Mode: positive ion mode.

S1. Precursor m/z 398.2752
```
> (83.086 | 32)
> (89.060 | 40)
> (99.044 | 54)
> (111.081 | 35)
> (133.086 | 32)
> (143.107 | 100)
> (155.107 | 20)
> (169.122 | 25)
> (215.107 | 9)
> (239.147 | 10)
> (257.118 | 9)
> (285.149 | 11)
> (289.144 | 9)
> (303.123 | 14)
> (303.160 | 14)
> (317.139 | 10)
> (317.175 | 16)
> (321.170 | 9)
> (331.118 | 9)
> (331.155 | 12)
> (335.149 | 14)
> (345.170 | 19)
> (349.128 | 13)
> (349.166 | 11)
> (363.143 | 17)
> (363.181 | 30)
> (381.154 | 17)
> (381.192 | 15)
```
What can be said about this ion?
Likely formula C18H36O8 ([M+NH4]+, ion C18H40NO8+). Eluted at 408 s.
Peak assignments: 215.107 C14H15O2+ (loss of C4H25NO6); 169.122 C10H17O2+; 155.107 C9H15O2+; 143.107 C8H15O2+; 133.086 C6H13O3+; 111.081 C7H11O+; 99.044 C5H7O2+; 89.060 C4H9O2+; 83.086 C6H11+

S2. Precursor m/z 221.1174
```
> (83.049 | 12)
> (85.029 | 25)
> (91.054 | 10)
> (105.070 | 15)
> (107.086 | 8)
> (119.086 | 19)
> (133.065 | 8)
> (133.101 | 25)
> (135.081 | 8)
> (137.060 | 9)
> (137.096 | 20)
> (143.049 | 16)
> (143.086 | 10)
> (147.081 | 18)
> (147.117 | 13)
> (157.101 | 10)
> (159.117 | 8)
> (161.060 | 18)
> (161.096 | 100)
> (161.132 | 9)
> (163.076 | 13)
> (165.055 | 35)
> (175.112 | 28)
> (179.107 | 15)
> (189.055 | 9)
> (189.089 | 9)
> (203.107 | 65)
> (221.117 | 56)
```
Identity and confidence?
The ion is C13H17O3+. Eluted at 396 s.
Peak assignments: 221.117 C13H17O3+ (precursor); 203.107 C13H15O2+ (loss of H2O); 179.107 C11H15O2+ (loss of C2H2O); 175.112 C12H15O+ (loss of CH2O2); 165.055 C9H9O3+ (loss of C4H8); 163.076 C10H11O2+ (loss of C3H6O); 161.096 C11H13O+ (loss of C2H4O2); 161.060 C10H9O2+ (loss of C3H8O); 159.117 C12H15+ (loss of CH2O3); 157.101 C12H13+ (loss of CH2O2 + H2O); 147.117 C11H15+ (loss of C2H2O3); 147.081 C10H11O+ (loss of C3H6O2); 143.086 C11H11+ (loss of C2H6O3); 143.049 C10H7O+ (loss of C3H10O2); 137.096 C9H13O+ (loss of C4H4O2); 137.060 C8H9O2+ (loss of C5H8O); 135.081 C9H11O+ (loss of C4H6O2); 133.101 C10H13+ (loss of C3H4O3); 133.065 C9H9O+ (loss of C4H8O2); 119.086 C9H11+ (loss of C4H6O3); 107.086 C8H11+ (loss of C5H6O3); 105.070 C8H9+ (loss of C5H8O3); 91.054 C7H7+ (loss of C6H10O3); 85.029 C4H5O2+ (loss of C9H12O); 83.049 C5H7O+ (loss of C8H10O2)

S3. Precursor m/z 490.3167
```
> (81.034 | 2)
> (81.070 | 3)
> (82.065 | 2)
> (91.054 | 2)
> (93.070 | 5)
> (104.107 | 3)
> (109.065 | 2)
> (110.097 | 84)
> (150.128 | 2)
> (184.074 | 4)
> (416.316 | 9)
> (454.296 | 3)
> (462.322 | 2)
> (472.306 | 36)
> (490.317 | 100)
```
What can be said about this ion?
The ion is C28H44NO6+. Eluted at 395 s.
Peak assignments: 490.317 C28H44NO6+ (precursor); 472.306 C28H42NO5+ (loss of H2O); 416.316 C26H42NO3+ (loss of C2H2O3); 110.097 C7H12N+; 93.070 C7H9+

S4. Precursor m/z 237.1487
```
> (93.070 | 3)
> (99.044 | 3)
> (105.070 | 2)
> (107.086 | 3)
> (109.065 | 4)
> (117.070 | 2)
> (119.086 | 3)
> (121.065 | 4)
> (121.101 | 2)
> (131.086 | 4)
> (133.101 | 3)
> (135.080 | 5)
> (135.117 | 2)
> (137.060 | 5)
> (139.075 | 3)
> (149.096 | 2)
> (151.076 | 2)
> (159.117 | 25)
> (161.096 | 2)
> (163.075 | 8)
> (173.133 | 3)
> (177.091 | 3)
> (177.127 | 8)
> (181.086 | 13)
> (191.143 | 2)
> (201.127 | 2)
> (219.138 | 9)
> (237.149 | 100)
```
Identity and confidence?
Likely formula C14H20O3 ([M+H]+, ion C14H21O3+). Eluted at 392 s.
Peak assignments: 237.149 C14H21O3+ (precursor); 219.138 C14H19O2+ (loss of H2O); 201.127 C14H17O+ (loss of 2 H2O); 191.143 C13H19O+ (loss of CH2O2); 181.086 C10H13O3+ (loss of C4H8); 177.127 C12H17O+ (loss of C2H4O2); 177.091 C11H13O2+ (loss of C3H8O); 173.133 C13H17+ (loss of CH2O2 + H2O); 163.075 C10H11O2+ (loss of C4H10O); 161.096 C11H13O+ (loss of C3H8O2); 159.117 C12H15+ (loss of C2H6O3); 151.076 C9H11O2+ (loss of C5H10O); 149.096 C10H13O+ (loss of C4H8O2); 139.075 C8H11O2+ (loss of C6H10O); 137.060 C8H9O2+ (loss of C6H12O); 135.117 C10H15+ (loss of C4H6O3); 135.080 C9H11O+ (loss of C5H10O2); 133.101 C10H13+ (loss of C4H8O3); 131.086 C10H11+ (loss of C4H10O3); 121.101 C9H13+ (loss of C5H8O3); 121.065 C8H9O+ (loss of C6H12O2); 119.086 C9H11+ (loss of C5H10O3); 117.070 C9H9+ (loss of C5H12O3); 109.065 C7H9O+ (loss of C7H12O2); 107.086 C8H11+ (loss of C6H10O3); 105.070 C8H9+ (loss of C6H12O3); 99.044 C5H7O2+ (loss of C9H14O); 93.070 C7H9+ (loss of C7H12O3)

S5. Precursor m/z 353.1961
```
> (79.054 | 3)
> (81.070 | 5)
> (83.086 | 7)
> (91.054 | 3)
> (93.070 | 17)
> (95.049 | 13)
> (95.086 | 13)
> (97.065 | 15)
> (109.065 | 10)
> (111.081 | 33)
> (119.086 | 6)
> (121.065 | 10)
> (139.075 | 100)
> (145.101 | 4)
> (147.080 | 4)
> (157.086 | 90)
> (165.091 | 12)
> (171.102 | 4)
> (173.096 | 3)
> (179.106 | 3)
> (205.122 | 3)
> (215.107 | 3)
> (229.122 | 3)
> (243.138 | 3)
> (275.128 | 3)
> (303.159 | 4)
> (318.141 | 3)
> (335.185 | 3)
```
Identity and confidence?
The ion is C19H29O6+. Eluted at 411 s.
Peak assignments: 171.102 C9H15O3+ (loss of C10H14O3); 165.091 C10H13O2+ (loss of C9H16O4); 157.086 C8H13O3+ (loss of C11H16O3); 147.080 C10H11O+; 139.075 C8H11O2+; 121.065 C8H9O+; 119.086 C9H11+; 111.081 C7H11O+; 109.065 C7H9O+; 97.065 C6H9O+; 95.086 C7H11+; 95.049 C6H7O+; 93.070 C7H9+; 83.086 C6H11+; 81.070 C6H9+

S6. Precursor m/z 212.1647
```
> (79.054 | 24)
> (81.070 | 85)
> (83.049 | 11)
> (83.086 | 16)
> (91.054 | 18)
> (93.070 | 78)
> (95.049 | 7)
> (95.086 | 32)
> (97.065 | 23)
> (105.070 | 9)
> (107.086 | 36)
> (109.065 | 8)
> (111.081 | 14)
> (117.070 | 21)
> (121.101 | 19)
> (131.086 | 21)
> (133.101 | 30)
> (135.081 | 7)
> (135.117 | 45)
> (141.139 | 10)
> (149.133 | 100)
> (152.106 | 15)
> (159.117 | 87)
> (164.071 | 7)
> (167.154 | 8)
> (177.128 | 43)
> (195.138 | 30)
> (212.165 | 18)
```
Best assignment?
The ion is C12H22NO2+. Eluted at 400 s.
Peak assignments: 212.165 C12H22NO2+ (precursor); 195.138 C12H19O2+ (loss of NH3); 177.128 C12H17O+ (loss of H2O + NH3); 159.117 C12H15+ (loss of 2 H2O + NH3); 152.106 C9H14NO+ (loss of C3H8O); 149.133 C11H17+ (loss of CH5NO2); 135.117 C10H15+ (loss of C2H7NO2); 135.081 C9H11O+ (loss of C3H11NO); 133.101 C10H13+ (loss of C2H9NO2); 131.086 C10H11+ (loss of C2H11NO2); 121.101 C9H13+ (loss of C3H9NO2); 117.070 C9H9+ (loss of C3H13NO2); 111.081 C7H11O+ (loss of C5H11NO); 109.065 C7H9O+ (loss of C5H13NO); 107.086 C8H11+ (loss of C4H11NO2); 105.070 C8H9+ (loss of C4H13NO2); 97.065 C6H9O+ (loss of C6H13NO); 95.086 C7H11+ (loss of C5H11NO2); 95.049 C6H7O+ (loss of C6H15NO); 93.070 C7H9+ (loss of C5H13NO2); 91.054 C7H7+ (loss of C5H15NO2); 83.086 C6H11+ (loss of C6H11NO2); 83.049 C5H7O+ (loss of C7H15NO); 81.070 C6H9+ (loss of C6H13NO2); 79.054 C6H7+ (loss of C6H15NO2)

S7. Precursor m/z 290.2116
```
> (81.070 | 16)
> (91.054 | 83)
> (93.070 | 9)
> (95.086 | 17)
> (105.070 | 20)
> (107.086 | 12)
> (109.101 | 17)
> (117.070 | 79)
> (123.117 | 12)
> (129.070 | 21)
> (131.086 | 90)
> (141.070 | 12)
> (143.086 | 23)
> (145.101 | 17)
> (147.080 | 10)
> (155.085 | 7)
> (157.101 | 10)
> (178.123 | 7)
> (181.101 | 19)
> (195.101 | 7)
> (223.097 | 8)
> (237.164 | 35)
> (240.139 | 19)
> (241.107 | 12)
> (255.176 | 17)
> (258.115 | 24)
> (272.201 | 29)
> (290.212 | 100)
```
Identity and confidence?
The ion is C18H28NO2+. Eluted at 391 s.
Peak assignments: 290.212 C18H28NO2+ (precursor); 272.201 C18H26NO+ (loss of H2O); 237.164 C18H21+ (loss of 2 H2O + NH3); 178.123 C11H16NO+ (loss of C7H12O); 157.101 C12H13+ (loss of C6H15NO2); 155.085 C12H11+ (loss of C6H17NO2); 147.080 C10H11O+ (loss of C8H17NO); 145.101 C11H13+ (loss of C7H15NO2); 143.086 C11H11+ (loss of C7H17NO2); 141.070 C11H9+ (loss of C7H19NO2); 131.086 C10H11+ (loss of C8H17NO2); 129.070 C10H9+ (loss of C8H19NO2); 123.117 C9H15+ (loss of C9H13NO2); 117.070 C9H9+ (loss of C9H19NO2); 109.101 C8H13+ (loss of C10H15NO2); 107.086 C8H11+ (loss of C10H17NO2); 105.070 C8H9+ (loss of C10H19NO2); 95.086 C7H11+ (loss of C11H17NO2); 93.070 C7H9+ (loss of C11H19NO2); 91.054 C7H7+ (loss of C11H21NO2); 81.070 C6H9+

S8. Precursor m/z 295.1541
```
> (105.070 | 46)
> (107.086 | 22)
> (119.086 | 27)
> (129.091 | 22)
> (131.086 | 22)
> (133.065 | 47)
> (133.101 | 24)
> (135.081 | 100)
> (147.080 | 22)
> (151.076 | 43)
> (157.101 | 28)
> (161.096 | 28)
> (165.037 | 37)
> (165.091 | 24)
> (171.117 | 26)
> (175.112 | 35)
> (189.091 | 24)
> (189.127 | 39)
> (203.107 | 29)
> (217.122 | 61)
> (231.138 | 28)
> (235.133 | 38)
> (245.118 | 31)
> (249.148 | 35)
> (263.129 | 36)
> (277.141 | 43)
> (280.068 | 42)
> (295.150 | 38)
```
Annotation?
Likely formula C16H22O5 ([M+H]+, ion C16H23O5+). Eluted at 410 s.
Peak assignments: 263.129 C15H19O4+ (loss of CH4O); 249.148 C15H21O3+ (loss of CH2O2); 245.118 C15H17O3+ (loss of CH6O2); 235.133 C14H19O3+ (loss of C2H4O2); 231.138 C15H19O2+ (loss of CH2O2 + H2O); 217.122 C14H17O2+ (loss of C2H6O3); 203.107 C13H15O2+ (loss of C3H8O3); 189.127 C13H17O+ (loss of C3H6O4); 189.091 C12H13O2+ (loss of C4H10O3); 175.112 C12H15O+ (loss of C4H8O4); 171.117 C13H15+ (loss of C3H8O5); 165.091 C10H13O2+ (loss of C6H10O3); 161.096 C11H13O+ (loss of C5H10O4); 157.101 C12H13+ (loss of C4H10O5); 151.076 C9H11O2+ (loss of C7H12O3); 147.080 C10H11O+ (loss of C6H12O4); 135.081 C9H11O+ (loss of C7H12O4); 133.101 C10H13+ (loss of C6H10O5); 133.065 C9H9O+ (loss of C7H14O4); 131.086 C10H11+ (loss of C6H12O5); 129.091 C7H13O2+ (loss of C9H10O3); 119.086 C9H11+ (loss of C7H12O5); 107.086 C8H11+ (loss of C8H12O5); 105.070 C8H9+ (loss of C8H14O5)

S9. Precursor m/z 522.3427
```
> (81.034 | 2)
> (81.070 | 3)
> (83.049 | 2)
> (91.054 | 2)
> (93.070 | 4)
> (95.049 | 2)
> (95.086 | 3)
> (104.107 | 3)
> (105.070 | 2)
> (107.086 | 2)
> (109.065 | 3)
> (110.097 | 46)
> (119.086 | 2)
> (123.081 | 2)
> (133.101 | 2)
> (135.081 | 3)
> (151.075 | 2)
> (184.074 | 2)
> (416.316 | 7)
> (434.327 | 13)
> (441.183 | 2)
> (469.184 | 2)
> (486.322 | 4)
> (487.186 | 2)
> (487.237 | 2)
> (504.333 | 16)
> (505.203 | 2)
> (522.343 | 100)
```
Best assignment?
The ion is C29H48NO7+. Eluted at 391 s.
Peak assignments: 522.343 C29H48NO7+ (precursor); 504.333 C29H46NO6+ (loss of H2O); 486.322 C29H44NO5+ (loss of 2 H2O); 434.327 C26H44NO4+ (loss of C3H4O3); 416.316 C26H42NO3+ (loss of C3H6O4); 151.075 C9H11O2+; 135.081 C9H11O+; 123.081 C8H11O+; 119.086 C9H11+; 110.097 C7H12N+; 109.065 C7H9O+; 105.070 C8H9+; 104.107 C5H14NO+; 95.086 C7H11+; 95.049 C6H7O+; 93.070 C7H9+; 91.054 C7H7+; 83.049 C5H7O+; 81.070 C6H9+

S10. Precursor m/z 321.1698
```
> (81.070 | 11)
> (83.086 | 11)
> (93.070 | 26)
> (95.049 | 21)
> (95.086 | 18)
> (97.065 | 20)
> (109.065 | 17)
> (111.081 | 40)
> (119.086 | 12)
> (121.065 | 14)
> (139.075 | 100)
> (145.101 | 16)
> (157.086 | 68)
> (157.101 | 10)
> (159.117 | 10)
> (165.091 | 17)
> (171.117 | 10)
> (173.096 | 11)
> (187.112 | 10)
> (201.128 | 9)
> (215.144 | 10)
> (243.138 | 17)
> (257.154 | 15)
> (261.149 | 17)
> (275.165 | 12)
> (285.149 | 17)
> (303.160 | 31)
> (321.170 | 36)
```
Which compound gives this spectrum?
The ion is C18H25O5+. Eluted at 411 s.
Peak assignments: 321.170 C18H25O5+ (precursor); 303.160 C18H23O4+ (loss of H2O); 285.149 C18H21O3+ (loss of 2 H2O); 275.165 C17H23O3+ (loss of CH2O2); 261.149 C16H21O3+ (loss of C2H4O2); 257.154 C17H21O2+ (loss of CH2O2 + H2O); 243.138 C16H19O2+ (loss of C2H6O3); 215.144 C15H19O+ (loss of C3H6O4); 201.128 C14H17O+ (loss of C4H8O4); 187.112 C13H15O+ (loss of C5H10O4); 173.096 C12H13O+ (loss of C6H12O4); 171.117 C13H15+ (loss of C5H10O5); 165.091 C10H13O2+ (loss of C8H12O3); 159.117 C12H15+ (loss of C6H10O5); 157.101 C12H13+ (loss of C6H12O5); 157.086 C8H13O3+ (loss of C10H12O2); 145.101 C11H13+ (loss of C7H12O5); 139.075 C8H11O2+ (loss of C10H14O3); 121.065 C8H9O+; 119.086 C9H11+; 111.081 C7H11O+; 109.065 C7H9O+; 97.065 C6H9O+; 95.086 C7H11+; 95.049 C6H7O+; 93.070 C7H9+; 83.086 C6H11+; 81.070 C6H9+

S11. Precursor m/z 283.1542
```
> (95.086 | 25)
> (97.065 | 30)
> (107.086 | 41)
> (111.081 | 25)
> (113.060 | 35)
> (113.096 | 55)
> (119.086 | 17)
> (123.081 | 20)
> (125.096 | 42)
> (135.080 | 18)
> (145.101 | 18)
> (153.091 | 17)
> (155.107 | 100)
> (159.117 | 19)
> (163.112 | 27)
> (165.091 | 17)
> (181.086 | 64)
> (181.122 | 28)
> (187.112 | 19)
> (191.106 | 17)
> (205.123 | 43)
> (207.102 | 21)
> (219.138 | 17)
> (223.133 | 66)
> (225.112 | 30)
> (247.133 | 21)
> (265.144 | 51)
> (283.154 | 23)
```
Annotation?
The ion is C15H23O5+. Eluted at 390 s.
Peak assignments: 283.154 C15H23O5+ (precursor); 265.144 C15H21O4+ (loss of H2O); 247.133 C15H19O3+ (loss of 2 H2O); 225.112 C12H17O4+ (loss of C3H6O); 223.133 C13H19O3+ (loss of C2H4O2); 219.138 C14H19O2+ (loss of CH2O2 + H2O); 207.102 C12H15O3+ (loss of C3H8O2); 205.123 C13H17O2+ (loss of C2H6O3); 191.106 C12H15O2+ (loss of C3H8O3); 187.112 C13H15O+ (loss of C2H8O4); 181.122 C11H17O2+ (loss of C4H6O3); 181.086 C10H13O3+ (loss of C5H10O2); 165.091 C10H13O2+ (loss of C5H10O3); 163.112 C11H15O+ (loss of C4H8O4); 159.117 C12H15+ (loss of C3H8O5); 155.107 C9H15O2+ (loss of C6H8O3); 153.091 C9H13O2+ (loss of C6H10O3); 145.101 C11H13+ (loss of C4H10O5); 135.080 C9H11O+ (loss of C6H12O4); 125.096 C8H13O+ (loss of C7H10O4); 123.081 C8H11O+ (loss of C7H12O4); 119.086 C9H11+ (loss of C6H12O5); 113.096 C7H13O+ (loss of C8H10O4); 113.060 C6H9O2+ (loss of C9H14O3); 111.081 C7H11O+ (loss of C8H12O4); 107.086 C8H11+ (loss of C7H12O5); 97.065 C6H9O+ (loss of C9H14O4); 95.086 C7H11+ (loss of C8H12O5)

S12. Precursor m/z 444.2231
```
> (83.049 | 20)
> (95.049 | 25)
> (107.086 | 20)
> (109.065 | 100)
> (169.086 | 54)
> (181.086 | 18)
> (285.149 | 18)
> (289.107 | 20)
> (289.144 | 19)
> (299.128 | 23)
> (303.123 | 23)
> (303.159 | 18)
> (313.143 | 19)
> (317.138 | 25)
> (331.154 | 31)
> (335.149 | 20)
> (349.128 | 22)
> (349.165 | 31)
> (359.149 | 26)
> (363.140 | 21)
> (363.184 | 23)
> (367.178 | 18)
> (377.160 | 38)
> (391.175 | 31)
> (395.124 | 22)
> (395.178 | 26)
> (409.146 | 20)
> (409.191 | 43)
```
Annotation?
Likely formula C21H30O9 ([M+NH4]+, ion C21H34NO9+). Eluted at 402 s.
Peak assignments: 391.175 C21H27O7+ (loss of 2 H2O + NH3); 377.160 C20H25O7+ (loss of CH9NO2); 359.149 C20H23O6+ (loss of CH11NO3); 349.165 C19H25O6+ (loss of C2H9NO3); 349.128 C18H21O7+ (loss of C3H13NO2); 335.149 C18H23O6+ (loss of C3H11NO3); 331.154 C19H23O5+ (loss of C2H11NO4); 317.138 C18H21O5+ (loss of C3H13NO4); 313.143 C19H21O4+ (loss of C2H13NO5); 303.159 C18H23O4+ (loss of C3H11NO5); 299.128 C18H19O4+ (loss of C3H15NO5); 285.149 C18H21O3+ (loss of C3H13NO6); 181.086 C10H13O3+; 169.086 C9H13O3+; 109.065 C7H9O+; 107.086 C8H11+; 95.049 C6H7O+; 83.049 C5H7O+

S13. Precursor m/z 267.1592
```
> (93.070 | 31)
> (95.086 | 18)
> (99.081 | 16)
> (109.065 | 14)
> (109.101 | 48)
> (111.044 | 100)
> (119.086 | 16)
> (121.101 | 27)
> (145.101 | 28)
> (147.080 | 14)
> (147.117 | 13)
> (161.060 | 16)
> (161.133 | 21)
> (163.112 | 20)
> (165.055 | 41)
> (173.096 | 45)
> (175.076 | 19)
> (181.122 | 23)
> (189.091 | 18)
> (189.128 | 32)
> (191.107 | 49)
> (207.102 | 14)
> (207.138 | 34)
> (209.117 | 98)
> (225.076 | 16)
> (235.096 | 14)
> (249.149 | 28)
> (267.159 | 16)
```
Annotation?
The ion is C15H23O4+. Eluted at 394 s.
Peak assignments: 267.159 C15H23O4+ (precursor); 249.149 C15H21O3+ (loss of H2O); 209.117 C12H17O3+ (loss of C3H6O); 207.138 C13H19O2+ (loss of C2H4O2); 207.102 C12H15O3+ (loss of C3H8O); 191.107 C12H15O2+ (loss of C3H8O2); 189.128 C13H17O+ (loss of C2H6O3); 189.091 C12H13O2+ (loss of C3H10O2); 181.122 C11H17O2+ (loss of C4H6O2); 173.096 C12H13O+ (loss of C3H10O3); 165.055 C9H9O3+ (loss of C6H14O); 163.112 C11H15O+ (loss of C4H8O3); 161.133 C12H17+ (loss of C3H6O4); 147.117 C11H15+ (loss of C4H8O4); 147.080 C10H11O+ (loss of C5H12O3); 145.101 C11H13+ (loss of C4H10O4); 121.101 C9H13+ (loss of C6H10O4); 119.086 C9H11+ (loss of C6H12O4); 111.044 C6H7O2+ (loss of C9H16O2); 109.101 C8H13+ (loss of C7H10O4); 109.065 C7H9O+ (loss of C8H14O3); 99.081 C6H11O+ (loss of C9H12O3); 95.086 C7H11+ (loss of C8H12O4); 93.070 C7H9+ (loss of C8H14O4)

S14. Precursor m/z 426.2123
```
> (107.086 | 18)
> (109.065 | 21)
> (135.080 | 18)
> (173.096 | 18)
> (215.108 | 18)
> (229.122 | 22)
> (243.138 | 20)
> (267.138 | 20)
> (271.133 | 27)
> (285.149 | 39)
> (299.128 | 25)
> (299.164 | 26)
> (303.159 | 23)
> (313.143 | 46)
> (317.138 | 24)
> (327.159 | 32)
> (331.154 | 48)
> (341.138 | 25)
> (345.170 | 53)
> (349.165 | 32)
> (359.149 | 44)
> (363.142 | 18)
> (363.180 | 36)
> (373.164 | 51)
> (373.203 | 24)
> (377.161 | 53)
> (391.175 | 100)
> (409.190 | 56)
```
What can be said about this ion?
Likely formula C21H28O8 ([M+NH4]+, ion C21H32NO8+). Eluted at 404 s.
Peak assignments: 391.175 C21H27O7+ (loss of H2O + NH3); 377.161 C20H25O7+ (loss of CH7NO); 373.164 C21H25O6+ (loss of 2 H2O + NH3); 363.180 C20H27O6+ (loss of CH5NO2); 359.149 C20H23O6+ (loss of CH9NO2); 349.165 C19H25O6+ (loss of C2H7NO2); 345.170 C20H25O5+ (loss of CH7NO3); 341.138 C20H21O5+ (loss of CH11NO3); 331.154 C19H23O5+ (loss of C2H9NO3); 327.159 C20H23O4+ (loss of CH9NO4); 317.138 C18H21O5+ (loss of C3H11NO3); 313.143 C19H21O4+ (loss of C2H11NO4); 303.159 C18H23O4+ (loss of C3H9NO4); 299.164 C19H23O3+ (loss of C2H9NO5); 299.128 C18H19O4+ (loss of C3H13NO4); 285.149 C18H21O3+ (loss of C3H11NO5); 267.138 C18H19O2+ (loss of C3H13NO6); 243.138 C16H19O2+ (loss of C5H13NO6); 229.122 C15H17O2+ (loss of C6H15NO6); 215.108 C14H15O2+; 173.096 C12H13O+; 135.080 C9H11O+; 109.065 C7H9O+; 107.086 C8H11+

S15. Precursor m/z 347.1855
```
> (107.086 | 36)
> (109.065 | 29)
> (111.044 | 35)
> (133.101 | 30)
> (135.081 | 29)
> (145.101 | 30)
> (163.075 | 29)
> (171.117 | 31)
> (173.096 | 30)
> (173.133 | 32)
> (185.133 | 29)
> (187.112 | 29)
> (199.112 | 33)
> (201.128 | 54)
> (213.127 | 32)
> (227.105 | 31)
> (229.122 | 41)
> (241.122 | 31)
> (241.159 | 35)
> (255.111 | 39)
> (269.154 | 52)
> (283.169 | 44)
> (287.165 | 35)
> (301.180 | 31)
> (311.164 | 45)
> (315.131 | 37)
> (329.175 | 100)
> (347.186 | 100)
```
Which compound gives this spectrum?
The ion is C20H27O5+. Eluted at 401 s.
Peak assignments: 347.186 C20H27O5+ (precursor); 329.175 C20H25O4+ (loss of H2O); 311.164 C20H23O3+ (loss of 2 H2O); 301.180 C19H25O3+ (loss of CH2O2); 287.165 C18H23O3+ (loss of C2H4O2); 283.169 C19H23O2+ (loss of CH2O2 + H2O); 269.154 C18H21O2+ (loss of C2H6O3); 241.159 C17H21O+ (loss of C3H6O4); 241.122 C16H17O2+ (loss of C4H10O3); 229.122 C15H17O2+ (loss of C5H10O3); 213.127 C15H17O+ (loss of C5H10O4); 201.128 C14H17O+ (loss of C6H10O4); 199.112 C14H15O+ (loss of C6H12O4); 187.112 C13H15O+ (loss of C7H12O4); 185.133 C14H17+ (loss of C6H10O5); 173.133 C13H17+ (loss of C7H10O5); 173.096 C12H13O+ (loss of C8H14O4); 171.117 C13H15+ (loss of C7H12O5); 163.075 C10H11O2+ (loss of C10H16O3); 145.101 C11H13+; 135.081 C9H11O+; 133.101 C10H13+; 111.044 C6H7O2+; 109.065 C7H9O+; 107.086 C8H11+

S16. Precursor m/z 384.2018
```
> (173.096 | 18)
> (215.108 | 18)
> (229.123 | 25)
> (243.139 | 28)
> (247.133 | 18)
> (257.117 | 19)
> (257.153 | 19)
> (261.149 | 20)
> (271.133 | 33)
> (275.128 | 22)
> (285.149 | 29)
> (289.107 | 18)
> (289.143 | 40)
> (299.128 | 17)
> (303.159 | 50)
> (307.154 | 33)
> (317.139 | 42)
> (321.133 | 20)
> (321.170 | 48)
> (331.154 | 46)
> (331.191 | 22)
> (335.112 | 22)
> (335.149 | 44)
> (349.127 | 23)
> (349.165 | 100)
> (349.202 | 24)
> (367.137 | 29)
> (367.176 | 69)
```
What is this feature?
Likely formula C19H26O7 ([M+NH4]+, ion C19H30NO7+). Eluted at 401 s.
Peak assignments: 367.176 C19H27O7+ (loss of NH3); 349.165 C19H25O6+ (loss of H2O + NH3); 335.149 C18H23O6+ (loss of CH7NO); 331.154 C19H23O5+ (loss of 2 H2O + NH3); 321.170 C18H25O5+ (loss of CH5NO2); 321.133 C17H21O6+ (loss of C2H9NO); 317.139 C18H21O5+ (loss of CH9NO2); 307.154 C17H23O5+ (loss of C2H7NO2); 303.159 C18H23O4+ (loss of CH7NO3); 299.128 C18H19O4+ (loss of CH11NO3); 289.143 C17H21O4+ (loss of C2H9NO3); 289.107 C16H17O5+ (loss of C3H13NO2); 285.149 C18H21O3+ (loss of CH9NO4); 275.128 C16H19O4+ (loss of C3H11NO3); 271.133 C17H19O3+ (loss of C2H11NO4); 261.149 C16H21O3+ (loss of C3H9NO4); 257.153 C17H21O2+ (loss of C2H9NO5); 257.117 C16H17O3+ (loss of C3H13NO4); 247.133 C15H19O3+ (loss of C4H11NO4); 243.139 C16H19O2+ (loss of C3H11NO5); 173.096 C12H13O+

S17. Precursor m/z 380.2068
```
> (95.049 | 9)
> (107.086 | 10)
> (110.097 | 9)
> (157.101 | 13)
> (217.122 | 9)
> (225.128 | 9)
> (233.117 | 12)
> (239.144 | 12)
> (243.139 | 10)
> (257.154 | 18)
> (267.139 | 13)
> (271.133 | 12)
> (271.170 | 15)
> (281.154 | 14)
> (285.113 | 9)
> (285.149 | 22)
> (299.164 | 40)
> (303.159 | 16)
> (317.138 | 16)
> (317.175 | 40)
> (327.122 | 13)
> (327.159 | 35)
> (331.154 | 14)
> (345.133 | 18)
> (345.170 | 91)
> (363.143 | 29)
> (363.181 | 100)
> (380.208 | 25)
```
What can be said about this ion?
The ion is C20H30NO6+. Eluted at 406 s.
Peak assignments: 380.208 C20H30NO6+ (precursor); 363.181 C20H27O6+ (loss of NH3); 345.170 C20H25O5+ (loss of H2O + NH3); 331.154 C19H23O5+ (loss of CH7NO); 327.159 C20H23O4+ (loss of 2 H2O + NH3); 317.175 C19H25O4+ (loss of CH5NO2); 317.138 C18H21O5+ (loss of C2H9NO); 303.159 C18H23O4+ (loss of C2H7NO2); 299.164 C19H23O3+ (loss of CH7NO3); 285.149 C18H21O3+ (loss of C2H9NO3); 285.113 C17H17O4+ (loss of C3H13NO2); 281.154 C19H21O2+ (loss of CH9NO4); 271.170 C18H23O2+ (loss of C2H7NO4); 271.133 C17H19O3+ (loss of C3H11NO3); 267.139 C18H19O2+ (loss of C2H11NO4); 257.154 C17H21O2+ (loss of C3H9NO4); 243.139 C16H19O2+ (loss of C4H11NO4); 239.144 C17H19O+ (loss of C3H11NO5); 233.117 C14H17O3+ (loss of C6H13NO3); 217.122 C14H17O2+ (loss of C6H13NO4); 157.101 C12H13+; 107.086 C8H11+; 95.049 C6H7O+

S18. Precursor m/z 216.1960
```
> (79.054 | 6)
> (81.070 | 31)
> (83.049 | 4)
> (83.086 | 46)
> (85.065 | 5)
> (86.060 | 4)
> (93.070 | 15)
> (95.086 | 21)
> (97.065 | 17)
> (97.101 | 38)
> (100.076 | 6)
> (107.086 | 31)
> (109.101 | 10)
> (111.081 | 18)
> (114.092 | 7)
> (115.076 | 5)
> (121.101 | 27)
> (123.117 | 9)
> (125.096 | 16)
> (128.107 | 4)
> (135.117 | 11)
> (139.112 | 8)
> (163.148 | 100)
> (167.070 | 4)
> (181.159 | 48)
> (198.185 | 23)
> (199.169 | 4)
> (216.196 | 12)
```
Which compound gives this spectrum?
The ion is C12H26NO2+. Eluted at 398 s.
Peak assignments: 216.196 C12H26NO2+ (precursor); 199.169 C12H23O2+ (loss of NH3); 198.185 C12H24NO+ (loss of H2O); 181.159 C12H21O+ (loss of H2O + NH3); 163.148 C12H19+ (loss of 2 H2O + NH3); 139.112 C9H15O+ (loss of C3H11NO); 135.117 C10H15+ (loss of C2H11NO2); 123.117 C9H15+ (loss of C3H11NO2); 121.101 C9H13+ (loss of C3H13NO2); 115.076 C6H11O2+ (loss of C6H15N); 114.092 C6H12NO+ (loss of C6H14O); 111.081 C7H11O+ (loss of C5H15NO); 109.101 C8H13+ (loss of C4H13NO2); 107.086 C8H11+ (loss of C4H15NO2); 100.076 C5H10NO+ (loss of C7H16O); 97.101 C7H13+ (loss of C5H13NO2); 97.065 C6H9O+ (loss of C6H17NO); 95.086 C7H11+ (loss of C5H15NO2); 93.070 C7H9+ (loss of C5H17NO2); 85.065 C5H9O+ (loss of C7H17NO); 83.086 C6H11+ (loss of C6H15NO2); 81.070 C6H9+ (loss of C6H17NO2); 79.054 C6H7+ (loss of C6H19NO2)

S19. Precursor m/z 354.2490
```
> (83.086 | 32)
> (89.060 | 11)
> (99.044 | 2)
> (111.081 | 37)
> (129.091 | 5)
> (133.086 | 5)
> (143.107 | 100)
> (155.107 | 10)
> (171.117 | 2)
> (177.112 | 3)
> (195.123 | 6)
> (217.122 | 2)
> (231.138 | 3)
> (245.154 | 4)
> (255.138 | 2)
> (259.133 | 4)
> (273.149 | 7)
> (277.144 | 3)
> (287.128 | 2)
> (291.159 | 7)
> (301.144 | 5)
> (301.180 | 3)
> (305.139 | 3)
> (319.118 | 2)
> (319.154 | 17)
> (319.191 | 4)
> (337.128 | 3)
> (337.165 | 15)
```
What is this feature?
Likely formula C16H32O7 ([M+NH4]+, ion C16H36NO7+). Eluted at 398 s.
Peak assignments: 195.123 C8H19O5+ (loss of C8H17NO2); 155.107 C9H15O2+ (loss of C7H21NO5); 143.107 C8H15O2+; 133.086 C6H13O3+; 129.091 C7H13O2+; 111.081 C7H11O+; 89.060 C4H9O2+; 83.086 C6H11+

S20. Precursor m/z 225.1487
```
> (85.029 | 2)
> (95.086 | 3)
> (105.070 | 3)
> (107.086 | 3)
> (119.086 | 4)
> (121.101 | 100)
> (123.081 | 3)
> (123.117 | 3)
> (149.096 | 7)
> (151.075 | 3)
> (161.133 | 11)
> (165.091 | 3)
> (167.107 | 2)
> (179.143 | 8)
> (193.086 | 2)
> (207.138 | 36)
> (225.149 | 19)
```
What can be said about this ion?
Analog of 2-Methyl-3-methoxy-4-phenylbutyric acid (COC(Cc1ccccc1)C(C)C(=O)O); mass difference +16.0313, +CH4. 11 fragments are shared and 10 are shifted. Formula C13H20O3, [M+H]+. Treat the relationship as a lead only. Eluted at 394 s.
Peak assignments: 225.149 C13H21O3+ (precursor); 207.138 C13H19O2+ (loss of H2O); 179.143 C12H19O+ (loss of CH2O2); 167.107 C10H15O2+ (loss of C3H6O); 165.091 C10H13O2+ (loss of C3H8O); 161.133 C12H17+ (loss of CH2O2 + H2O); 149.096 C10H13O+ (loss of C3H8O2); 123.117 C9H15+ (loss of C4H6O3); 123.081 C8H11O+ (loss of C5H10O2); 121.101 C9H13+ (loss of C4H8O3); 119.086 C9H11+ (loss of C4H10O3); 107.086 C8H11+ (loss of C5H10O3); 105.070 C8H9+ (loss of C5H12O3); 95.086 C7H11+ (loss of C6H10O3)

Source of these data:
Source given for the study: Ocean Environmental Samples
MS platform: Q Exactive
Study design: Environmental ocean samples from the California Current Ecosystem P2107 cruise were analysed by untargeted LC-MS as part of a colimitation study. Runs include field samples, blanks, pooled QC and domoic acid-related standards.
Sample: method: Q Exactive
Data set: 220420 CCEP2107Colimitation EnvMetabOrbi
Keywords: Ocean
